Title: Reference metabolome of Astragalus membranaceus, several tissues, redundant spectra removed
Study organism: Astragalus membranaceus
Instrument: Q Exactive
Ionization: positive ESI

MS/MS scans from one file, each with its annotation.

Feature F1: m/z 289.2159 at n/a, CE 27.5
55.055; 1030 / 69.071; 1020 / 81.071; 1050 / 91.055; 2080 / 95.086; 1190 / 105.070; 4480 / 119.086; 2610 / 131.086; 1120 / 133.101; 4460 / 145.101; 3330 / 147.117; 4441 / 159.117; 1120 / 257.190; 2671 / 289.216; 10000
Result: Peaks explained: 147.117 C11H15+, 145.101 C11H13+, 133.101 C10H13+, 105.070 C8H9+. Ion formula C19H29O2+; adduct and structure open.

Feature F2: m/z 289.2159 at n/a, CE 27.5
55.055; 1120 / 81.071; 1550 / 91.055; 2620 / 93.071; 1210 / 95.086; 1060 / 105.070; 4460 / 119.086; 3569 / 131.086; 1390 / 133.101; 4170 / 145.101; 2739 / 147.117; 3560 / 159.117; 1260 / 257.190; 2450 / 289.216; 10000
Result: Assigned ions: 133.101 C10H13+, 105.070 C8H9+. Ion formula C19H29O2+; adduct and structure open.

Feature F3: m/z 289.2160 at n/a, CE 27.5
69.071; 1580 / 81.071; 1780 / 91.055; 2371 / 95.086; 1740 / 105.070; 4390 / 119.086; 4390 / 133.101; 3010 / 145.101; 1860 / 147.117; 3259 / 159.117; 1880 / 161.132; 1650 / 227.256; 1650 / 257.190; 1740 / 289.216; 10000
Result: Fragments: 119.086 C9H11+, 105.070 C8H9+. Ion formula C19H29O2+; adduct and structure open.

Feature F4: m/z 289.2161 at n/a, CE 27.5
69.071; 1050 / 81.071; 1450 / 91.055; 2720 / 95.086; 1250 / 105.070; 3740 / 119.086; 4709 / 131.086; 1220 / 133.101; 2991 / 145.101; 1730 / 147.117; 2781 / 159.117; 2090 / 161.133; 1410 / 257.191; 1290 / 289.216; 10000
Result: Fragments: 119.086 C9H11+, 105.070 C8H9+. Ion formula C19H29O2+; adduct and structure open.

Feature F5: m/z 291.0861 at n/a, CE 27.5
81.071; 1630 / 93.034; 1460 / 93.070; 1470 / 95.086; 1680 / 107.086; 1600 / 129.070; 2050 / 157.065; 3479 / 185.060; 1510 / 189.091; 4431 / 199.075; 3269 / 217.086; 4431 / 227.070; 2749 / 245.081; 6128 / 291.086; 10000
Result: Fragments: 245.081 C14H13O4+, 217.086 C13H13O3+, 189.091 C12H13O2+. Likely formula C15H14O6 ([M+H]+, ion C15H15O6+).

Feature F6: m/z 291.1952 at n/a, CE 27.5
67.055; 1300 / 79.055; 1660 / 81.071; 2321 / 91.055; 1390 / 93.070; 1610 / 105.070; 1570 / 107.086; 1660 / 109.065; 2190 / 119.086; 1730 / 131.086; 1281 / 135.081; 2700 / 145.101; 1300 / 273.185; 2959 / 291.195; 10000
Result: Assigned ions: 273.185 C18H25O2+, 135.081 C9H11O+, 119.086 C9H11+, 109.065 C7H9O+, 81.071 C6H9+, 79.055 C6H7+. Ion formula C18H27O3+; adduct and structure open.

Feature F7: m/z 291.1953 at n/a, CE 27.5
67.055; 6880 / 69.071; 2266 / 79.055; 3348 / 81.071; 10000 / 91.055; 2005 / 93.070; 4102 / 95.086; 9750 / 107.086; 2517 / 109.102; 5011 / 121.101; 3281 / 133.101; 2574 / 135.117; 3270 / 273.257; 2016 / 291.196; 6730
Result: Fragment formulas: 109.102 C8H13+, 95.086 C7H11+, 93.070 C7H9+, 81.071 C6H9+, 79.055 C6H7+, 67.055 C5H7+. Ion formula C18H27O3+; adduct and structure open.

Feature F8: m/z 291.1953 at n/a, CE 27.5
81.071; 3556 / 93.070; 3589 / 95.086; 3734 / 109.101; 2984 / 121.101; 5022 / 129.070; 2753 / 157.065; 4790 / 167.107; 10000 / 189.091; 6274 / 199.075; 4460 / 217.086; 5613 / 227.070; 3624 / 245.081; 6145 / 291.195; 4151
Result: Fragment formulas: 189.091 C12H13O2+, 167.107 C10H15O2+. Ion formula C18H27O3+; adduct and structure open.
Candidates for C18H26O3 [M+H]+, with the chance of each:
  0.18 oxabolone, CC12CCC3C4CCC(=O)C(O)=C4CCC3C1CCC2O
  0.82 other

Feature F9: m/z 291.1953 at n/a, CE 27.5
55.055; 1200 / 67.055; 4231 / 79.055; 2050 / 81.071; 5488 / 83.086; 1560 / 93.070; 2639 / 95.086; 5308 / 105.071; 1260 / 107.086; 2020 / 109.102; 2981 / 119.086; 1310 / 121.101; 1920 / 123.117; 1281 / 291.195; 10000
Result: Peaks explained: 109.102 C8H13+, 95.086 C7H11+, 81.071 C6H9+, 67.055 C5H7+. Ion formula C18H27O3+; adduct and structure open.

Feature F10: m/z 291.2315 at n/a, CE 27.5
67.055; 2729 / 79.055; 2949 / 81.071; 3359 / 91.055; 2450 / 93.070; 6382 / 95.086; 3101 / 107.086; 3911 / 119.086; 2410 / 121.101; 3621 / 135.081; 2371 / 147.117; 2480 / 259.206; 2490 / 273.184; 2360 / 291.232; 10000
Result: Main product ions: 121.101 C9H13+, 107.086 C8H11+, 95.086 C7H11+, 93.070 C7H9+, 81.071 C6H9+, 79.055 C6H7+. Ion formula C19H31O2+; adduct and structure open. Likely class: Fatty Acyls.

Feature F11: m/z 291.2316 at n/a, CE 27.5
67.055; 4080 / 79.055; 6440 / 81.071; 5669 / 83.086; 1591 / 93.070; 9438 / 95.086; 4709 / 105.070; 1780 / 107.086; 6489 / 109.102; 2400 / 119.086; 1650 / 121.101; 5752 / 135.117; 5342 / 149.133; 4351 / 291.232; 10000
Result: Fragment formulas: 107.086 C8H11+, 93.070 C7H9+, 79.055 C6H7+. Ion formula C19H31O2+; adduct and structure open. Likely class: Fatty Acyls.

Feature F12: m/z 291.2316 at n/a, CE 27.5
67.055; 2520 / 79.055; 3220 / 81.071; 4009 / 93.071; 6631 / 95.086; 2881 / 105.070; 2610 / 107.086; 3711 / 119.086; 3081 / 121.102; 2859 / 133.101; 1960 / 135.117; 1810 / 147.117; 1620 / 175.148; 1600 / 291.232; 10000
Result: Fragment formulas: 119.086 C9H11+, 107.086 C8H11+, 95.086 C7H11+, 93.071 C7H9+, 81.071 C6H9+, 79.055 C6H7+. Ion formula C19H31O2+; adduct and structure open. Likely class: Fatty Acyls.

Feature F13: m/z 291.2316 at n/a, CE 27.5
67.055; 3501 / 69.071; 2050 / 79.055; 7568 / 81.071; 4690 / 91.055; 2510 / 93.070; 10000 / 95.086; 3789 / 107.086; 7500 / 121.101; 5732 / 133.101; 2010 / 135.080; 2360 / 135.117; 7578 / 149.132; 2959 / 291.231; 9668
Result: Ion formula C19H31O2+; adduct and structure open. Likely class: Fatty Acyls.

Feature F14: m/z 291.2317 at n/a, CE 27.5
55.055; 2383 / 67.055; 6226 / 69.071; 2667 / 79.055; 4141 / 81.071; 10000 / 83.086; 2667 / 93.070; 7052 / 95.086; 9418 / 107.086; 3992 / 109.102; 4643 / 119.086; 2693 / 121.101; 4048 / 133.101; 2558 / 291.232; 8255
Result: Assigned ions: 109.102 C8H13+, 95.086 C7H11+, 93.070 C7H9+, 81.071 C6H9+, 79.055 C6H7+, 67.055 C5H7+. Ion formula C19H31O2+; adduct and structure open. Likely class: Fatty Acyls.

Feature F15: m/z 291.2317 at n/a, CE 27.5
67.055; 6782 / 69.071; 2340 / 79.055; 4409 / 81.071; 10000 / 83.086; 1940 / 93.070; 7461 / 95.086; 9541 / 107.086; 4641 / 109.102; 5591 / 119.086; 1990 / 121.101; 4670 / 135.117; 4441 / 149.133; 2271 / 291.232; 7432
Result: Fragment formulas: 95.086 C7H11+, 93.070 C7H9+, 81.071 C6H9+, 67.055 C5H7+. Ion formula C19H31O2+; adduct and structure open.

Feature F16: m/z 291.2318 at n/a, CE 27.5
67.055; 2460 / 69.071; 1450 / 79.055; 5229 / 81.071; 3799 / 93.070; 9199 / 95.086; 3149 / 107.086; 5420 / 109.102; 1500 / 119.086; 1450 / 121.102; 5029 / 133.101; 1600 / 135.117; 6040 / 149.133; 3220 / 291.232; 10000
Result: Assigned ions: 135.117 C10H15+, 107.086 C8H11+, 93.070 C7H9+. Ion formula C19H31O2+; adduct and structure open. Likely class: Fatty Acyls.

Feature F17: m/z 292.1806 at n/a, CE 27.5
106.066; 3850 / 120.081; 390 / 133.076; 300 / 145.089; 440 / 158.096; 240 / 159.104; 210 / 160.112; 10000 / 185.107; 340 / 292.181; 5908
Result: Main product ions: 160.112 C11H14N+, 106.066 C7H8N+. Ion formula C19H22N3+; adduct and structure open.
Candidates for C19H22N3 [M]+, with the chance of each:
  0.30 CN(N=CC1=[N+](C)c2ccccc2C1(C)C)c1ccccc1
  0.70 other

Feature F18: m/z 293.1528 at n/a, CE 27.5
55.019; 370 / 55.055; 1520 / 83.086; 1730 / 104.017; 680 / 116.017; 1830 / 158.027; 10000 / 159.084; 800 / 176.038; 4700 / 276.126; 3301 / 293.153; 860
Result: Fragments: 276.126 C12H22NO4S+, 176.038 C6H10NO3S+, 158.027 C6H8NO2S+, 116.017 C4H6NOS+. Likely formula C12H21NO4S ([M+NH4]+, ion C12H25N2O4S+).

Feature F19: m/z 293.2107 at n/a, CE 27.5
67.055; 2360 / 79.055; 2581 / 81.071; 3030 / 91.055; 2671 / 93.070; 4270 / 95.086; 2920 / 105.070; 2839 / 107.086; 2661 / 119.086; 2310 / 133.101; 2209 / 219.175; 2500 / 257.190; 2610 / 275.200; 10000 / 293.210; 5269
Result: Fragment formulas: 275.200 C18H27O2+, 93.070 C7H9+, 81.071 C6H9+. Ion formula C18H29O3+; adduct and structure open.

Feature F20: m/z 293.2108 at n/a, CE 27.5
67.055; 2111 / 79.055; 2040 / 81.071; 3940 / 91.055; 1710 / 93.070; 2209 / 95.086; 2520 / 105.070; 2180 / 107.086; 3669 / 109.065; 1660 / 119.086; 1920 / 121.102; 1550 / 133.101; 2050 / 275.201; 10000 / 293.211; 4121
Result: Fragments: 275.201 C18H27O2+, 107.086 C8H11+, 81.071 C6H9+. Ion formula C18H29O3+; adduct and structure open. Likely class: Fatty Acyls.

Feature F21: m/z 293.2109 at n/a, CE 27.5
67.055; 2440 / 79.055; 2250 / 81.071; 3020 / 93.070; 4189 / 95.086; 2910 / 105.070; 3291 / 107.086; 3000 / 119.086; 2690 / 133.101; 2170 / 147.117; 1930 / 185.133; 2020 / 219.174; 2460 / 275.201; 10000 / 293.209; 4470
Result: Fragment formulas: 275.201 C18H27O2+, 107.086 C8H11+, 105.070 C8H9+, 95.086 C7H11+, 93.070 C7H9+, 81.071 C6H9+. Ion formula C18H29O3+; adduct and structure open.

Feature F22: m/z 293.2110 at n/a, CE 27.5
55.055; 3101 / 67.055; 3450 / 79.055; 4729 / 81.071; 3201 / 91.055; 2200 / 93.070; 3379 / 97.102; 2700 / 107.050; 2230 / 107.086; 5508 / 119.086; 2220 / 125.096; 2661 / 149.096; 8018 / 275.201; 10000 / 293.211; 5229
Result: Fragments: 275.201 C18H27O2+, 149.096 C10H13O+, 107.086 C8H11+, 79.055 C6H7+. Ion formula C18H29O3+; adduct and structure open. Likely class: Fatty Acyls.

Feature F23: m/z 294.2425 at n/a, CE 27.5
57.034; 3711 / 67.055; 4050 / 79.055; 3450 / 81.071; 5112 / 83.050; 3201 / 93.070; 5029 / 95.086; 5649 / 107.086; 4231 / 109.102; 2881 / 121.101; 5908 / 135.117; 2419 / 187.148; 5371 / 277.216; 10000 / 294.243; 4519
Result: Fragment formulas: 277.216 C18H29O2+, 121.101 C9H13+, 95.086 C7H11+. Ion formula C18H32NO2+; adduct and structure open.

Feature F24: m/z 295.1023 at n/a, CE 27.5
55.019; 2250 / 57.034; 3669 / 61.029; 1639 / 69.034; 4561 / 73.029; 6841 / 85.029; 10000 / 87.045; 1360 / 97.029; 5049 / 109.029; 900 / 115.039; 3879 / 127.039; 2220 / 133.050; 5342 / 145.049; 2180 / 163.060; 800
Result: Fragment formulas: 85.029 C4H5O2+, 73.029 C3H5O2+. Ion formula C11H19O9+; adduct and structure open.

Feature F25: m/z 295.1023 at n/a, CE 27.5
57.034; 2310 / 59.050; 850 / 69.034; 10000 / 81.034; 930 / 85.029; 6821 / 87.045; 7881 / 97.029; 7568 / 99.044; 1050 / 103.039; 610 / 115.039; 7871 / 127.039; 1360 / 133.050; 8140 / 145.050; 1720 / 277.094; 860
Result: Peaks explained: 133.050 C5H9O4+, 115.039 C5H7O3+, 97.029 C5H5O2+, 87.045 C4H7O2+, 85.029 C4H5O2+, 69.034 C4H5O+. Ion formula C11H19O9+; adduct and structure open.

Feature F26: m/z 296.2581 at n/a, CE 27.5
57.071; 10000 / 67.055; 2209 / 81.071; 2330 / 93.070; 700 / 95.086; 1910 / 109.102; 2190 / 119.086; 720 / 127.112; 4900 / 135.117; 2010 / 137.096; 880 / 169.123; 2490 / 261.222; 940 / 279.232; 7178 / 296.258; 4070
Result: Fragments: 279.232 C18H31O2+, 57.071 C4H9+. Ion formula C18H34NO2+; adduct and structure open.

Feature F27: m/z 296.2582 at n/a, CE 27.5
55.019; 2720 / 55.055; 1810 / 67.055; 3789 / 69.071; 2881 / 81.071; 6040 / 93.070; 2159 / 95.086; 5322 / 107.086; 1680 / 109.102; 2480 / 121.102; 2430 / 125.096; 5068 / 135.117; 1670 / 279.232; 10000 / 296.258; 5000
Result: Peaks explained: 279.232 C18H31O2+, 81.071 C6H9+. Ion formula C18H34NO2+; adduct and structure open.

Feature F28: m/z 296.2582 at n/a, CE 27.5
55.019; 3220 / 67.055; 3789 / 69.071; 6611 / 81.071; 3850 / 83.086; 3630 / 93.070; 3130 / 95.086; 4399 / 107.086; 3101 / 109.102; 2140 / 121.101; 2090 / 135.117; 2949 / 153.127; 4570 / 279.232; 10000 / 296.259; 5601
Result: Assigned ions: 279.232 C18H31O2+, 153.127 C10H17O+, 95.086 C7H11+, 81.071 C6H9+, 69.071 C5H9+, 67.055 C5H7+. Ion formula C18H34NO2+; adduct and structure open.

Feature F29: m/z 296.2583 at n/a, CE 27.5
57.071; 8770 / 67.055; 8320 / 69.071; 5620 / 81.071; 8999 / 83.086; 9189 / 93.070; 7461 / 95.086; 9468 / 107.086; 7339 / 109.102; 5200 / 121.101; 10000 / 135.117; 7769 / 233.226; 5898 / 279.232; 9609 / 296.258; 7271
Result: Peaks explained: 279.232 C18H31O2+, 121.101 C9H13+, 95.086 C7H11+, 83.086 C6H11+. Ion formula C18H34NO2+; adduct and structure open.

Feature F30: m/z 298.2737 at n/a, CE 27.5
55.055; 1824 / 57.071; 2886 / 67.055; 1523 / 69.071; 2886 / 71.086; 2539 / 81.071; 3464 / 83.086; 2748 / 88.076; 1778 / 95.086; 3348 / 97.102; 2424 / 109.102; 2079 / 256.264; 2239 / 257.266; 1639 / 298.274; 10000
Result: Fragments: 95.086 C7H11+, 81.071 C6H9+, 57.071 C4H9+. Ion formula C18H36NO2+; adduct and structure open.

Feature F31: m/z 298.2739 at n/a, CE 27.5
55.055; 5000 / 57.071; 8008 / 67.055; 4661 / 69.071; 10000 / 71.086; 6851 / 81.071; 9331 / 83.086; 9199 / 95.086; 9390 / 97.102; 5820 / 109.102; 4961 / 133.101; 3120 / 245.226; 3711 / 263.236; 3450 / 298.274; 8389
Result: Fragment formulas: 95.086 C7H11+, 81.071 C6H9+, 69.071 C5H9+. Ion formula C18H36NO2+; adduct and structure open.

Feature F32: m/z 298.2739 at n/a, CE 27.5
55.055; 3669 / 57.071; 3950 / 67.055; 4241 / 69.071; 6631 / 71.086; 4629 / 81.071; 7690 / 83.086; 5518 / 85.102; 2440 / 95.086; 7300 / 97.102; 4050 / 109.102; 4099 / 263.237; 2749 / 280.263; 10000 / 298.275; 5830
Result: Peaks explained: 280.263 C18H34NO+, 81.071 C6H9+. Ion formula C18H36NO2+; adduct and structure open.

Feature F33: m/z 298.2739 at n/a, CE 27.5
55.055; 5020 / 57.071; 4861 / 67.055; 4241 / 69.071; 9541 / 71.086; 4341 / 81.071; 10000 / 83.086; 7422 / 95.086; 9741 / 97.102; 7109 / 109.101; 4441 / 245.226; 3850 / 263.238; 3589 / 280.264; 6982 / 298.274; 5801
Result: Assigned ions: 95.086 C7H11+, 81.071 C6H9+, 69.071 C5H9+. Ion formula C18H36NO2+; adduct and structure open.
